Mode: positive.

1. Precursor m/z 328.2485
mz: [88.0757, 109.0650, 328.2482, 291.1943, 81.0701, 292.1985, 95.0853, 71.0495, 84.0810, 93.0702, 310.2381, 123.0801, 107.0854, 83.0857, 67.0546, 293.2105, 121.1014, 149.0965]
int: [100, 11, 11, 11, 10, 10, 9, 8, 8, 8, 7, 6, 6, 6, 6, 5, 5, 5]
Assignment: The ion is C18H34NO4+. Retention time: 4.0 min.
Peak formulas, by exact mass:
67.0546 C5H7+
71.0495 C4H7O+
81.0701 C6H9+
83.0857 C6H11+
93.0702 C7H9+
95.0853 C7H11+
107.0854 C8H11+
109.0650 C7H9O+
121.1014 C9H13+
123.0801 C8H11O+
149.0965 C10H13O+
293.2105 C18H29O3+ (H2O + NH3 lost)
310.2381 C18H32NO3+ (H2O lost)
328.2482 C18H34NO4+ precursor

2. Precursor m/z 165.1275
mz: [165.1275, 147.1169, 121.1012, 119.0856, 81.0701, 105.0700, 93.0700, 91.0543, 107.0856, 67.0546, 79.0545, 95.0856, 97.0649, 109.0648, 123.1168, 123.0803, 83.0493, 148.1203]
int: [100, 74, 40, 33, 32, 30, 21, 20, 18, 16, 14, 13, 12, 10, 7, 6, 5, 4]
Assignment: Ion C11H17O+, likely [M+H]+ of C11H16O; structure open. Class: Organooxygen compounds. Retention time: 4.0 min.
Possible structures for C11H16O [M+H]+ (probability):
0.10 bicyclo[5.3.1]undec-7-en-2-one, O=C1CCCCC2=CCCC1C2
0.90 none of these
Peak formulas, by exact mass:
67.0546 C5H7+ (C6H10O lost)
79.0545 C6H7+ (C5H10O lost)
81.0701 C6H9+ (C5H8O lost)
83.0493 C5H7O+ (C6H10 lost)
91.0543 C7H7+ (C4H10O lost)
93.0700 C7H9+ (C4H8O lost)
95.0856 C7H11+ (C4H6O lost)
97.0649 C6H9O+ (C5H8 lost)
105.0700 C8H9+ (C3H8O lost)
107.0856 C8H11+ (C3H6O lost)
109.0648 C7H9O+ (C4H8 lost)
119.0856 C9H11+ (C2H6O lost)
121.1012 C9H13+ (C2H4O lost)
123.0803 C8H11O+ (C3H6 lost)
123.1168 C9H15+ (C2H2O lost)
147.1169 C11H15+ (H2O lost)
165.1275 C11H17O+ precursor

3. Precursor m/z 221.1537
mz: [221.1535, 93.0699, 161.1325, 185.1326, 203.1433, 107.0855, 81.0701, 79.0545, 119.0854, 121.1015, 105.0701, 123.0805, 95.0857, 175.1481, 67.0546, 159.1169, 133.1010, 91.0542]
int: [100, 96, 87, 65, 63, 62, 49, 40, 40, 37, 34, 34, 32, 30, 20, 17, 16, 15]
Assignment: The ion is C14H21O2+. Retention time: 3.9 min.
Peak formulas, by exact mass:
67.0546 C5H7+
79.0545 C6H7+
81.0701 C6H9+
91.0542 C7H7+
93.0699 C7H9+
95.0857 C7H11+
105.0701 C8H9+
107.0855 C8H11+
119.0854 C9H11+
121.1015 C9H13+
123.0805 C8H11O+ (C6H10O lost)
133.1010 C10H13+ (C4H8O2 lost)
159.1169 C12H15+ (C2H6O2 lost)
161.1325 C12H17+ (C2H4O2 lost)
175.1481 C13H19+ (CH2O2 lost)
185.1326 C14H17+ (2 H2O lost)
203.1433 C14H19O+ (H2O lost)
221.1535 C14H21O2+ precursor

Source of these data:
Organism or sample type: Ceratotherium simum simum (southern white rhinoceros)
Acquired on: Q Exactive
Study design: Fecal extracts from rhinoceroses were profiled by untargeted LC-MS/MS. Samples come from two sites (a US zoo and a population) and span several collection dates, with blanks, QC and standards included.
Sex: female
Setting: zoo
Health: healthy
Latitude and longitude as deposited: 32.88 N, 117.23 W
Extract: methanol-water (1:1)
Material: feces
Method: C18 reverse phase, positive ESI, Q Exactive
Study: SD Zoo - Rhino fecal samples 2019
